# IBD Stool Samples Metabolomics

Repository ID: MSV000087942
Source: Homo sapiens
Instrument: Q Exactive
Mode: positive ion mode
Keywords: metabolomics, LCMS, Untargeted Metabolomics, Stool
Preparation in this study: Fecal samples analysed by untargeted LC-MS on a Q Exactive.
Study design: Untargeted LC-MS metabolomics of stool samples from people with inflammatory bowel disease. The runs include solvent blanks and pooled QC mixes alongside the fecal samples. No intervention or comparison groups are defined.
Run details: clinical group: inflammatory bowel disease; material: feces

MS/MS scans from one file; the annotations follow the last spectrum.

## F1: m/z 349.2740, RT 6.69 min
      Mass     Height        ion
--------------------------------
  349.2740        100 precursor
  179.1434         48 C12H19O+ (C10H18O2 lost)
  123.0807         28  C8H11O+
  151.0965         14
  293.2113         14 C18H29O3+ (C4H8 lost)
   89.0598          8
   95.0858          7   C7H11+
  294.2152          6
   90.9768          5
   81.0702          5    C6H9+
  180.1470          5
  109.0649          5   C7H9O+
   69.0703          4    C5H9+
   91.8891          4
  121.1016          4   C9H13+
  107.0857          4   C8H11+
   57.0704          4    C4H9+
  331.2644          4 C22H35O2+ (H2O lost)
## F2: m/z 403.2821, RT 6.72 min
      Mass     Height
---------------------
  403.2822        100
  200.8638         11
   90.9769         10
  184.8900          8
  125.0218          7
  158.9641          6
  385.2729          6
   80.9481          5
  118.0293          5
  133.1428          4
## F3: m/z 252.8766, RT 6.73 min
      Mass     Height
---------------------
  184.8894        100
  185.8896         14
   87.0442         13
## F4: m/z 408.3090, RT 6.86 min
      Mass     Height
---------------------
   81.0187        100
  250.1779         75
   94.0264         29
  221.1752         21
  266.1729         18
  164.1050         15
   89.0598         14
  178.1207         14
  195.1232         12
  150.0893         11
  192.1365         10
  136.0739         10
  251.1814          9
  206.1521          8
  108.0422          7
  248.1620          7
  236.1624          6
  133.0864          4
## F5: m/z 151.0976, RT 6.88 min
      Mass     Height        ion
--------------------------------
  151.0981        100 precursor
  111.0792         95
  110.0715         95 C5H8N3+ (C2H3N lost)
  112.0871         48 C5H10N3+ (C2HN lost)
  109.0763         45 C6H9N2+ (CH2N2 lost)
   89.0598         42
  111.0919         37 C6H11N2+ (CN2 lost)
   88.0044         36
   97.0097         32
  122.0716         30 C6H8N3+ (CH3N lost)
  124.0873         30 C6H10N3+ (HCN lost)
  110.0602         29
  134.0718         25 C7H8N3+ (NH3 lost)
   68.0500         21 C4H6N+ (C3H5N3 lost)
   69.0452         19 C3H5N2+ (C4H6N2 lost)
   70.0656         18 C4H8N+ (C3H3N3 lost)
   83.0607         18 C4H7N2+ (C3H4N2 lost)
   97.0762         14 C5H9N2+ (C2H2N2 lost)
## F6: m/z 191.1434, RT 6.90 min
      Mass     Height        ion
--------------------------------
  119.0494        100 C8H7O+ (C5H12 lost)
  191.1435         51 precursor
  149.0824         51
  173.1326         34 C13H17+ (H2O lost)
  149.0964         30 C10H13O+ (C3H6 lost)
  108.9043         24
   93.0700         23 C7H9+ (C6H10O lost)
  133.0652         22 C9H9O+ (C4H10 lost)
   95.0855         18 C7H11+ (C6H8O lost)
  107.0859         18 C8H11+ (C5H8O lost)
  132.9879         18
   59.0496         17 C3H7O+ (C10H12 lost)
  175.0980         16
   91.0543         14 C7H7+ (C6H12O lost)
  147.1172         13 C11H15+ (C2H4O lost)
   97.0650         13 C6H9O+ (C7H10 lost)
  148.0875         12
   98.0729         12
## F7: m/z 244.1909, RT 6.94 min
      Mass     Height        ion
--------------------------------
  163.1483        100 C12H19+ (CH7NO3 lost)
  226.1803         80 C13H24NO2+ (H2O lost)
  181.1590         72 C12H21O+ (CH5NO2 lost)
   83.0857         68 C6H11+ (C7H15NO3 lost)
   81.0701         64 C6H9+ (C7H17NO3 lost)
   97.1013         61 C7H13+ (C6H13NO3 lost)
  121.1015         41 C9H13+ (C4H13NO3 lost)
   95.0856         40 C7H11+ (C6H15NO3 lost)
  107.0857         35 C8H11+ (C5H15NO3 lost)
   69.0703         33 C5H9+ (C8H17NO3 lost)
   55.0548         29 C4H7+ (C9H19NO3 lost)
  107.9670         24
  180.1750         23 C12H22N+ (CH2O2 + H2O lost)
   67.0546         20 C5H7+ (C8H19NO3 lost)
   93.0700         18 C7H9+ (C6H17NO3 lost)
  244.1911         14 precursor
   97.0650         14 C6H9O+ (C7H17NO2 lost)
   57.0704         13 C4H9+ (C9H17NO3 lost)
## F8: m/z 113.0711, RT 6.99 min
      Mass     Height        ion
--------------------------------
   83.0606        100 C4H7N2+ (CH2O lost)
   70.0655         37 C4H8N+ (HNCO lost)
  113.0711         30 precursor
   96.0809         25
   95.0605         23 C5H7N2+ (H2O lost)
   72.0811         18
   54.0344         15 C3H4N+ (C2H5NO lost)
   71.0607         15 C3H7N2+ (C2H2O lost)
   58.0657         12 C3H8N+ (C2HNO lost)
   89.0021         10
   97.0761          7
   56.0500          7 C3H6N+ (C2H3NO lost)
   85.0763          7 C4H9N2+ (CO lost)
   69.0450          7 C3H5N2+ (C2H4O lost)
   60.0449          5 C2H6NO+ (C3H3N lost)
   68.0499          5 C4H6N+ (CH3NO lost)
   84.0639          5
   55.0548          4 C4H7+ (CH2N2O lost)
## F9: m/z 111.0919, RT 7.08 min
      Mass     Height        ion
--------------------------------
  111.0919        100 precursor
   70.0655         36 C4H8N+ (C2H3N lost)
   88.0043         25
   69.0451         22 C3H5N2+ (C3H6 lost)
   83.0606         19 C4H7N2+ (C2H4 lost)
   97.0097         16
   71.0607         13 C3H7N2+ (C3H4 lost)
   89.0021         11
   68.0499         10 C4H6N+ (C2H5N lost)
   95.0604         10 C5H7N2+ (CH4 lost)
   98.0073          8
   85.0762          7 C4H9N2+ (C2H2 lost)
   93.0448          5
   58.0656          4 C3H8N+ (C3H3N lost)
   54.0344          4 C3H4N+ (C3H7N lost)
   56.0500          3 C3H6N+ (C3H5N lost)
   94.0651          2 C6H8N+ (NH3 lost)
  109.0761          2
## F10: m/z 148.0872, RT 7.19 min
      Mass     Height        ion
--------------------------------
   67.0295        100 C3H3N2+ (C5H7N lost)
  148.0873         52 precursor
  107.0605         28 C6H7N2+ (C2H3N lost)
  108.0683         19 C6H8N2+•
   66.0342         14 C4H4N+ (C4H6N2 lost)
  122.0716         13 C6H8N3+ (C2H2 lost)
  108.0558          6 C5H6N3+ (C3H4 lost)
  109.0762          6 C6H9N2+ (C2HN lost)
  125.0713          4
## F11: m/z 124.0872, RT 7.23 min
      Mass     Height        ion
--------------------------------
  124.0873        100 precursor
   83.0605         17 C4H7N2+ (C2H3N lost)
   81.0449         10 C4H5N2+ (C2H5N lost)
   82.0527         10
  107.0605          3 C6H7N2+ (NH3 lost)
   84.0445          3
   54.0344          2 C3H4N+ (C3H6N2 lost)
   56.0500          1 C3H6N+ (C3H4N2 lost)
   68.0499          1 C4H6N+ (C2H4N2 lost)
   96.0682          1
   97.0761          1 C5H9N2+ (HCN lost)
   95.0605          1 C5H7N2+ (CH3N lost)
   59.0609          1 C2H7N2+ (C4H3N lost)
## F12: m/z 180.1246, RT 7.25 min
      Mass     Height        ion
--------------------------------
  137.0826        100 C6H9N4+ (C2H5N lost)
  123.0807         27
   95.0605         27 C5H7N2+ (C3H7N3 lost)
  180.1247         26 precursor
  139.0982         24 C6H11N4+ (C2H3N lost)
  138.1031         20 C7H12N3+ (CH2N2 lost)
  116.9721         19
   97.0761         19 C5H9N2+ (C3H5N3 lost)
  135.1172         19
  138.0861         13
  139.9883         12
  110.0715         11 C5H8N3+ (C3H6N2 lost)
  112.0871         11 C5H10N3+ (C3H4N2 lost)
  122.0715         11 C6H8N3+ (C2H6N2 lost)
   68.0498          8 C4H6N+ (C4H8N4 lost)
   99.0553          8
  123.0920          8 C7H11N2+ (CH3N3 lost)
  136.0874          7 C7H10N3+ (CH4N2 lost)
## F13: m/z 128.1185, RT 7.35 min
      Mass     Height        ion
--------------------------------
  111.0919        100 C6H11N2+ (NH3 lost)
   70.0655         55 C4H8N+ (C2H6N2 lost)
   85.0762         38 C4H9N2+ (C2H5N lost)
   59.0609         24 C2H7N2+ (C4H7N lost)
   60.0449         15
  128.1185         14 precursor
   83.0606          9 C4H7N2+ (C2H7N lost)
  112.0952          7
## F14: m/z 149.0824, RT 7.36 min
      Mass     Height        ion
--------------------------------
   67.0295        100 C3H3N2+ (C4H6N2 lost)
  149.0825         19 precursor
  108.0683         13 C6H8N2+•
  107.0605         12 C6H7N2+ (CH2N2 lost)
  109.0762          8 C6H9N2+ (CN2 lost)
  122.0715          7 C6H8N3+ (HCN lost)
   66.0342          6 C4H4N+ (C3H5N3 lost)
  108.0557          6 C5H6N3+ (C2H3N lost)
## F15: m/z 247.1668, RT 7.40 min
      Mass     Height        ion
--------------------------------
  124.0873        100 C6H10N3+ (C6H9N3 lost)
  161.0824         16 C8H9N4+ (C4H10N2 lost)
  179.0932         10
  137.0827          8 C6H9N4+ (C6H10N2 lost)
  125.0906          8
  220.1197          5
  205.1199          5 C9H13N6+ (C3H6 lost)
## F16: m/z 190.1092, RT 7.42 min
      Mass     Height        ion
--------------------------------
  149.0825        100 C7H9N4+ (C2H3N lost)
   67.0295         40 C3H3N2+ (C6H9N3 lost)
  190.1092         25 precursor
  148.0873         21 C8H10N3+ (CH2N2 lost)
  107.0605         17 C6H7N2+ (C3H5N3 lost)
   80.0497         13 C5H6N+ (C4H6N4 lost)
  108.0557         12 C5H6N3+ (C4H6N2 lost)
  173.0827          9 C9H9N4+ (NH3 lost)
  110.0714          9 C5H8N3+ (C4H4N2 lost)
  124.0874          8 C6H10N3+ (C3H2N2 lost)
  122.0715          7 C6H8N3+ (C3H4N2 lost)
   66.0342          7 C4H4N+ (C5H8N4 lost)
  150.1030          6 C8H12N3+ (CN2 lost)
  150.0905          5
   81.0449          5 C4H5N2+ (C5H7N3 lost)
  141.0538          5
  150.0857          5
  163.0979          5 C8H11N4+ (HCN lost)
## F17: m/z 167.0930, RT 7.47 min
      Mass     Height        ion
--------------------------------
  125.0826        100 C5H9N4+ (C2H2O lost)
  124.0873         16 C6H10N3+ (HNCO lost)
  167.0931         12 precursor
  126.0859          7
  150.1028          4
## F18: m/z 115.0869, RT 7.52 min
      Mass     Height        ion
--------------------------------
   73.0763        100 C3H9N2+ (C2H2O lost)
   72.0811         91 C4H10N+ (HNCO lost)
   70.0655         77 C4H8N+ (CH3NO lost)
   97.0761         67 C5H9N2+ (H2O lost)
   56.0500         41 C3H6N+ (C2H5NO lost)
   98.0965         40
  115.0868         35 precursor
   60.0449         22 C2H6NO+ (C3H5N lost)
   98.0602         19 C5H8NO+ (NH3 lost)
   74.0603         18 C3H8NO+ (C2H3N lost)
   59.0609         18 C2H7N2+ (C3H4O lost)
   74.0967         17
   71.0607         17 C3H7N2+ (C2H4O lost)
   67.0294         16 C3H3N2+ (C2H8O lost)
   75.0107         15
   55.0548         15 C4H7+ (CH4N2O lost)
   58.0656         14 C3H8N+ (C2H3NO lost)
   84.0639         12
## F19: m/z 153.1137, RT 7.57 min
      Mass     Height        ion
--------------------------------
  112.0871        100 C5H10N3+ (C2H3N lost)
  153.1137         62 precursor
  111.0793         50
  111.0919         48 C6H11N2+ (CH2N2 lost)
  110.0715         41 C5H8N3+ (C2H5N lost)
  136.0874         38 C7H10N3+ (NH3 lost)
   95.0605         28 C5H7N2+ (C2H6N2 lost)
   70.0655         26 C4H8N+ (C3H5N3 lost)
   85.0762         17 C4H9N2+ (C3H4N2 lost)
  109.0763         15 C6H9N2+ (CH4N2 lost)
   71.0607         14 C3H7N2+ (C4H6N2 lost)
   68.0499         14 C4H6N+ (C3H7N3 lost)
   97.0761         14 C5H9N2+ (C2H4N2 lost)
  122.0716         13 C6H8N3+ (CH5N lost)
   83.0606         10 C4H7N2+ (C3H6N2 lost)
   59.0608          8 C2H7N2+ (C5H6N2 lost)
   72.0811          7 C4H10N+ (C3H3N3 lost)
   56.0500          7 C3H6N+ (C4H7N3 lost)
## F20: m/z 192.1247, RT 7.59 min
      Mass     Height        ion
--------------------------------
  149.0825        100 C7H9N4+ (C2H5N lost)
  151.0982         79 C7H11N4+ (C2H3N lost)
  192.1250         74 precursor
  135.1172         67
  110.0715         47 C5H8N3+ (C4H6N2 lost)
  109.0763         47 C6H9N2+ (C3H5N3 lost)
  150.0859         45
  150.1031         41 C8H12N3+ (CH2N2 lost)
  134.0717         38 C7H8N3+ (C2H6N2 lost)
   67.0295         36 C3H3N2+ (C6H11N3 lost)
  175.0983         36 C9H11N4+ (NH3 lost)
  119.0494         33
  136.0876         30 C7H10N3+ (C2H4N2 lost)
  112.0869         30 C5H10N3+ (C4H4N2 lost)
  124.0874         30 C6H10N3+ (C3H4N2 lost)
   68.0499         28 C4H6N+ (C5H8N4 lost)
  141.0538         27
   83.0606         25 C4H7N2+ (C5H7N3 lost)

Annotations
F1 (349.2740): The ion is C22H37O3+. Estimated probability 0.99.
F2 (403.2821): Not annotated.
F3 (252.8766): Unassigned.
F4 (408.3090): No confident match or formula.
F5 (151.0976): The ion is C7H11N4+. Estimated probability 0.99.
F6 (191.1434): The ion is C13H19O+.
F7 (244.1909): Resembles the [M+H]+ spectrum of Brassylic acid (O=C(O)CCCCCCCCCCCC(=O)O, m/z 245.1747); the precursor differs by +HN -O. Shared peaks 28, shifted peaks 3. That gives C13H25NO3 ([M+H]+). Suggests O replaced by NH (such as acid to amide). The scaffold is a hypothesis.
F8 (113.0711): Ion C5H9N2O+, likely [M+H]+ of C5H8N2O; structure open. Estimated probability 0.77.
F9 (111.0919): The ion is C6H11N2+. Estimated probability 1.00.
F10 (148.0872): The ion is C8H10N3+. Estimated probability 1.00.
F11 (124.0872): The ion is C6H10N3+. Estimated probability 1.00.
F12 (180.1246): The ion is C8H14N5+.
F13 (128.1185): The ion is C6H14N3+. Estimated probability 1.00.
Ranked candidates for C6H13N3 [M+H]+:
  10% 2-(2-methyl-4,5-dihydroimidazol-1-yl)ethanamine, CC1=NCCN1CCN
  90% other
F14 (149.0824): The ion is C7H9N4+. Estimated probability 1.00.
F15 (247.1668): The ion is C12H19N6+.
F16 (190.1092): The ion is C9H12N5+.
F17 (167.0930): The ion is C7H11N4O+. Estimated probability 0.98.
F18 (115.0869): Ion C5H11N2O+, likely [M+H]+ of C5H10N2O; structure open.
F19 (153.1137): The ion is C7H13N4+. Estimated probability 0.98.
F20 (192.1247): The ion is C9H14N5+. Estimated probability 0.98.
